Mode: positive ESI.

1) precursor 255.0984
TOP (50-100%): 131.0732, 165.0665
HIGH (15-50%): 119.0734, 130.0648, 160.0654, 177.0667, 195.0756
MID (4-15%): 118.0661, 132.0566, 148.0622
Composition C11H15N2O5+; not identified further. Confidence 1.00. Observed at 89 s.
Peak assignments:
  195.0756 C9H11N2O3+
  177.0667 C9H9N2O2+
  165.0665 C8H9N2O2+
  148.0622 C5H10NO4+
  130.0648 C9H8N+
  118.0661 C8H8N+

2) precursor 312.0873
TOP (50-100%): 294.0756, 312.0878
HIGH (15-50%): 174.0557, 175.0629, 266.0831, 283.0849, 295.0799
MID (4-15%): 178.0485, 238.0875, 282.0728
Likely formula C17H13NO5 ([M+H]+, ion C17H14NO5+). Confidence 0.84. Observed at 156 s.
Peak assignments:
  312.0878 C17H14NO5+ (precursor)
  294.0756 C17H12NO4+
  266.0831 C16H12NO3+
  238.0875 C15H12NO2+
  174.0557 C10H8NO2+

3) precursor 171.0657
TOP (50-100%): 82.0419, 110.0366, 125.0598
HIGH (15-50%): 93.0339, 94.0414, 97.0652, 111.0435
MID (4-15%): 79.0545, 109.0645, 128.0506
Likely formula C8H10O4 ([M+H]+, ion C8H11O4+). Confidence 0.98. Observed at 150 s.
Peak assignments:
  125.0598 C7H9O2+
  111.0435 C6H7O2+
  109.0645 C7H9O+
  97.0652 C6H9O+
  93.0339 C6H5O+
  79.0545 C6H7+
Ranked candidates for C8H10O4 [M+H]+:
  0.46 Penicillic acid, C=C(C)C(=O)C(=CC(=O)O)OC
  0.08 5-hydroxy-4-methoxy-5-prop-1-en-2-ylfuran-2-one, C=C(C)C1(O)OC(=O)C=C1OC
  0.06 Aspersclerotiorone G, C=C(OC)C1(O)OC(=O)C=C1C
  0.05 3-methoxy-6,6-dimethylpyran-2,5-dione, COC1=CC(=O)C(C)(C)OC1=O
  0.35 not listed

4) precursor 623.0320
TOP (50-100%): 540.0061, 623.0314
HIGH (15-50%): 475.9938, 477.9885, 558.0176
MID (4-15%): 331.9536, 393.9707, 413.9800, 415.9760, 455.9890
No confident match or formula. Observed at 40 s.

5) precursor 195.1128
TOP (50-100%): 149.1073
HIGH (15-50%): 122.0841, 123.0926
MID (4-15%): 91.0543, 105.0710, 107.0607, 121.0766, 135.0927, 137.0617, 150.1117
Likely formula C10H14N2O2 ([M+H]+, ion C10H15N2O2+). Confidence 0.88. Observed at 157 s.
Peak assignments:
  149.1073 C9H13N2+
  135.0927 C8H11N2+
  121.0766 C7H9N2+
  107.0607 C6H7N2+
  105.0710 C8H9+
  91.0543 C7H7+

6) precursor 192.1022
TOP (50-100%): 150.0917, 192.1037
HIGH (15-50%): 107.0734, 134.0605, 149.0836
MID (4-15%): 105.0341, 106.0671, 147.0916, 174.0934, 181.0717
Composition C11H14NO2+; not identified further. Confidence 1.00. Observed at 146 s.
Peak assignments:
  192.1037 C11H14NO2+ (precursor)
  150.0917 C9H12NO+
  134.0605 C8H8NO+
  105.0341 C7H5O+

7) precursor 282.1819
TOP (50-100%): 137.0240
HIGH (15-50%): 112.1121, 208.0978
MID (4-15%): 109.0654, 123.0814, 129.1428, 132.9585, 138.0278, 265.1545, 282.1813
Likely formula C14H23N3O3 ([M+H]+, ion C14H24N3O3+). Class: Benzene and substituted derivatives. Confidence 0.92. Observed at 17 s.
Peak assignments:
  282.1813 C14H24N3O3+ (precursor)
  265.1545 C14H21N2O3+
  208.0978 C11H14NO3+
  137.0240 C7H5O3+
  112.1121 C7H14N+
  109.0654 C7H9O+
Ranked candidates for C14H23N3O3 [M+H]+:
  0.13 N-[4-(3-aminopropylamino)butyl]-3,4-dihydroxybenzamide, NCCCNCCCCNC(=O)c1ccc(O)c(O)c1
  0.08 N-[4-(3-aminopropylamino)butyl]-2,3-dihydroxybenzamide, NCCCNCCCCNC(=O)c1cccc(O)c1O
  0.03 NCCCNCCCCNC(=O)c1ccc(O)cc1O (in silico)
  0.76 not listed

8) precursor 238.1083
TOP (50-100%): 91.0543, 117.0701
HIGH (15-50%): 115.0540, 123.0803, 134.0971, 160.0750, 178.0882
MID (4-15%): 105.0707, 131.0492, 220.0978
Likely formula C12H15NO4 ([M+H]+, ion C12H16NO4+). Confidence 0.96. Observed at 155 s.
Peak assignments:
  220.0978 C12H14NO3+
  160.0750 C10H10NO+
  134.0971 C9H12N+
  131.0492 C9H7O+
  117.0701 C9H9+
  115.0540 C9H7+
  105.0707 C8H9+
  91.0543 C7H7+

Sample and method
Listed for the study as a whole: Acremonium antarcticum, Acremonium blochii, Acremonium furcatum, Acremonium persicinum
Acquired on: impact HD
Study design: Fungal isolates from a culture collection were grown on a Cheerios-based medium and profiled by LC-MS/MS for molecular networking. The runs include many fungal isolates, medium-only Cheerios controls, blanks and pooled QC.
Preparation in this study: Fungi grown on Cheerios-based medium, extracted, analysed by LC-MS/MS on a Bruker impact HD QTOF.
Method: LC-MS/MS, Bruker impact HD
Medium: Cheerios-based medium
Dataset: Metabolomic fungi samples grown on a Cheerios-based medium
Tags: Metabolomic, fungi, Microbes, Cheerios
Accession: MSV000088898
